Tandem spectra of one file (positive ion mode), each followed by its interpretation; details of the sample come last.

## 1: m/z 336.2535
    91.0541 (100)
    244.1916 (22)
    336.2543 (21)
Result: The ion is C20H34NO3+. Estimated probability 0.99. Elutes at 4.6 min.
Annotated peaks: 91.0541: C7H7+; 336.2543: C20H34NO3+ (precursor)

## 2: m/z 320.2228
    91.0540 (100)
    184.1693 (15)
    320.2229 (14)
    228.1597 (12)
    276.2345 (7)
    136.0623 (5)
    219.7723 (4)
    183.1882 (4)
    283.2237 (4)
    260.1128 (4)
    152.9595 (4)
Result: The ion is C19H30NO3+. Estimated probability 0.99. Elutes at 4.7 min.
Annotated peaks: 91.0540: C7H7+; 184.1693: C11H22NO+; 228.1597: C12H22NO3+ (loss of C7H8); 320.2229: C19H30NO3+ (precursor)

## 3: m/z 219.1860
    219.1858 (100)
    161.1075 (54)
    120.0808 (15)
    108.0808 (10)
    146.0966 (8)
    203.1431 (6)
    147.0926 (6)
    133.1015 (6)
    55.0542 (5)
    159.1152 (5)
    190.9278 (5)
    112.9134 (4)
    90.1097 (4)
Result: Likely formula C14H22N2 ([M+H]+, ion C14H23N2+). Estimated probability 0.72. Elutes at 4.8 min.
Annotated peaks: 55.0542: C4H7+; 108.0808: C7H10N+; 120.0808: C8H10N+ (loss of C6H13N); 133.1015: C10H13+ (loss of C4H10N2); 146.0966: C10H12N+ (loss of C4H11N); 161.1075: C10H13N2+ (loss of C4H10); 219.1858: C14H23N2+ (precursor)

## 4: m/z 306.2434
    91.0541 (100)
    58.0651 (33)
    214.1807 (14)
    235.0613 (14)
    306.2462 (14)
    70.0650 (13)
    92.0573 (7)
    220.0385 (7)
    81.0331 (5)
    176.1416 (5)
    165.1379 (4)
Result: Likely formula C19H32NO2 ([M]+, ion C19H32NO2+). Estimated probability 0.95. Elutes at 4.8 min.
Structure candidates for C19H32NO2 [M]+, most likely first: 0.21 C[N+](C)(CCCCCCCCCC(=O)O)Cc1ccccc1 (in silico); 0.79 none of these
Annotated peaks: 58.0651: C3H8N+; 70.0650: C4H8N+; 81.0331: C5H5O+; 91.0541: C7H7+; 214.1807: C12H24NO2+ (loss of C7H8)

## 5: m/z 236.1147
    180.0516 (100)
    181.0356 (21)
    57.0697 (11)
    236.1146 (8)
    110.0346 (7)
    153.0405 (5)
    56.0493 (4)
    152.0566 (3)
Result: Likely formula C10H13N5O2 ([M+H]+, ion C10H14N5O2+). Estimated probability 0.98. Elutes at 4.8 min.
Annotated peaks: 57.0697: C4H9+; 110.0346: C4H4N3O+; 153.0405: C5H5N4O2+ (loss of C5H9N); 180.0516: C6H6N5O2+ (loss of C4H8); 236.1146: C10H14N5O2+ (precursor)

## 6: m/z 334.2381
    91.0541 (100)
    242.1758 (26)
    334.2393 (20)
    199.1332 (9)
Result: The ion is C20H32NO3+. Estimated probability 1.00. Elutes at 4.9 min.
Structure candidates for C20H32NO3 [M]+, most likely first: 0.11 C[N+](C)(CCCCC(=O)CCCCCC(=O)O)Cc1ccccc1 (in silico); 0.89 none of these
Annotated peaks: 91.0541: C7H7+; 199.1332: C11H19O3+; 334.2393: C20H32NO3+ (precursor)

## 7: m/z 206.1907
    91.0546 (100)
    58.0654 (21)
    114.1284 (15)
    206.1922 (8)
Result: Likely formula C14H23N ([M+H]+, ion C14H24N+). Estimated probability 0.91. Elutes at 4.9 min.
Structure candidates, most likely first: 0.06 N-benzylheptan-1-amine, CCCCCCCNCc1ccccc1 as [M+H]+; 0.03 benzyl-dimethyl-(3-methylbutyl)azanium, CC(C)CC[N+](C)(C)Cc1ccccc1 as [M]+; 0.03 Phenylpropylaminopentane, CCCNC(CCC)Cc1ccccc1 as [M+H]+; 0.88 none of these
Annotated peaks: 58.0654: C3H8N+; 91.0546: C7H7+; 114.1284: C7H16N+ (loss of C7H8); 206.1922: C14H24N+ (precursor)

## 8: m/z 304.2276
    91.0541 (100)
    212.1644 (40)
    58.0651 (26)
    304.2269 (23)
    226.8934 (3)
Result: The ion is C19H30NO2+. Estimated probability 1.00. Elutes at 4.9 min.
Annotated peaks: 58.0651: C3H8N+; 91.0541: C7H7+; 212.1644: C12H22NO2+ (loss of C7H8); 304.2269: C19H30NO2+ (precursor)

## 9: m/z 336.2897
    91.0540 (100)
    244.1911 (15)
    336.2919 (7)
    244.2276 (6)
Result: The ion is C21H38NO2+. Estimated probability 0.99. Elutes at 5.0 min.
Annotated peaks: 91.0540: C7H7+; 244.2276: C14H30NO2+ (loss of C7H8); 336.2919: C21H38NO2+ (precursor)

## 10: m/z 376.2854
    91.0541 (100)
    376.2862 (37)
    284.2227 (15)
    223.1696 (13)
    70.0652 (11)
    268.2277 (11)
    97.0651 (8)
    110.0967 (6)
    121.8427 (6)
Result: The ion is C23H38NO3+. Estimated probability 1.00. Elutes at 5.0 min.
Annotated peaks: 70.0652: C4H8N+; 91.0541: C7H7+; 97.0651: C6H9O+; 110.0967: C7H12N+; 223.1696: C14H23O2+; 268.2277: C16H30NO2+; 284.2227: C16H30NO3+ (loss of C7H8); 376.2862: C23H38NO3+ (precursor)

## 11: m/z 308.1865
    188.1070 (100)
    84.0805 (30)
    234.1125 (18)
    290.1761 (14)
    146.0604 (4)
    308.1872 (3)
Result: Likely formula C17H25NO4 ([M+H]+, ion C17H26NO4+). Estimated probability 0.73. Elutes at 5.0 min.
Annotated peaks: 84.0805: C5H10N+; 188.1070: C12H14NO+; 234.1125: C13H16NO3+ (loss of C4H10O); 308.1872: C17H26NO4+ (precursor)

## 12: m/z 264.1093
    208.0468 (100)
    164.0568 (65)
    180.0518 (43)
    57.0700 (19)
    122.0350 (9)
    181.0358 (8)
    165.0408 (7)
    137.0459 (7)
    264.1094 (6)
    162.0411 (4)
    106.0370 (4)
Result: Likely formula C11H13N5O3 ([M+H]+, ion C11H14N5O3+). Estimated probability 1.00. Elutes at 5.0 min.
Annotated peaks: 57.0700: C4H9+; 122.0350: C5H4N3O+; 137.0459: C5H5N4O+; 164.0568: C6H6N5O+; 165.0408: C6H5N4O2+ (loss of C5H9NO); 180.0518: C6H6N5O2+ (loss of C5H8O); 181.0358: C6H5N4O3+ (loss of C5H9N); 208.0468: C7H6N5O3+ (loss of C4H8); 264.1094: C11H14N5O3+ (precursor)

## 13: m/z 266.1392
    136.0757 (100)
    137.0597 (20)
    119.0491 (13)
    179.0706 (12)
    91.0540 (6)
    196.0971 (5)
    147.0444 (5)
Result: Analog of Tyr-C4:0 (CCCC(=O)NC(Cc1ccc(O)cc1)C(=O)O); mass difference +14.0157, +CH2. Ion C14H20NO4+, neutral C14H19NO4. Likely change: one more CH2 (methylated form or homolog). Elutes at 5.1 min.
Annotated peaks: 91.0540: C7H7+; 119.0491: C8H7O+; 136.0757: C8H10NO+; 137.0597: C8H9O2+; 147.0444: C9H7O2+; 179.0706: C10H11O3+ (loss of C4H9NO); 196.0971: C10H14NO3+ (loss of C4H6O)

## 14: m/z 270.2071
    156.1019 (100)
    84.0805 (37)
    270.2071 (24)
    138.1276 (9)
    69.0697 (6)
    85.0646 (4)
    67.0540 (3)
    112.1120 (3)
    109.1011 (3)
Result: Likely formula C15H27NO3 ([M+H]+, ion C15H28NO3+). Estimated probability 0.91. Elutes at 5.1 min.
Annotated peaks: 69.0697: C5H9+; 84.0805: C5H10N+; 85.0646: C5H9O+; 138.1276: C9H16N+; 156.1019: C8H14NO2+; 270.2071: C15H28NO3+ (precursor)

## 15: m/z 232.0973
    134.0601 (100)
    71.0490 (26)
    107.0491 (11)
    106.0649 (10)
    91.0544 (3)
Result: The ion is C13H14NO3+. Estimated probability 0.99. Elutes at 5.1 min.
Annotated peaks: 71.0490: C4H7O+; 106.0649: C7H8N+; 107.0491: C7H7O+; 134.0601: C8H8NO+ (loss of C5H6O2)

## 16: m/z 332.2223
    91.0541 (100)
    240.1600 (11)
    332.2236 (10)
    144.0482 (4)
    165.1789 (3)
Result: The ion is C20H30NO3+. Estimated probability 0.99. Elutes at 5.1 min.
Annotated peaks: 91.0541: C7H7+; 240.1600: C13H22NO3+ (loss of C7H8); 332.2236: C20H30NO3+ (precursor)

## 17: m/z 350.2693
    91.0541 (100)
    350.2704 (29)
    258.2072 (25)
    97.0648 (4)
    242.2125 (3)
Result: The ion is C21H36NO3+. Estimated probability 1.00. Elutes at 5.2 min.
Annotated peaks: 91.0541: C7H7+; 97.0648: C6H9O+; 350.2704: C21H36NO3+ (precursor)

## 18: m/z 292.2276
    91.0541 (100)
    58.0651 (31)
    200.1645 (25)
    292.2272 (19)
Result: Likely formula C18H30NO2 ([M]+, ion C18H30NO2+). Estimated probability 0.92. Elutes at 5.2 min.
Structure candidates for C18H30NO2 [M]+, most likely first: 0.13 C[N+](C)(CCCCCCCCC(=O)O)Cc1ccccc1 (in silico); 0.87 none of these
Annotated peaks: 58.0651: C3H8N+; 91.0541: C7H7+; 200.1645: C11H22NO2+ (loss of C7H8); 292.2272: C18H30NO2+ (precursor)

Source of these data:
Source: Escherichia coli
MS platform: Orbitrap ID-X
Extract: butanol
Method: Orbitrap ID-X LC-MS/MS
Title: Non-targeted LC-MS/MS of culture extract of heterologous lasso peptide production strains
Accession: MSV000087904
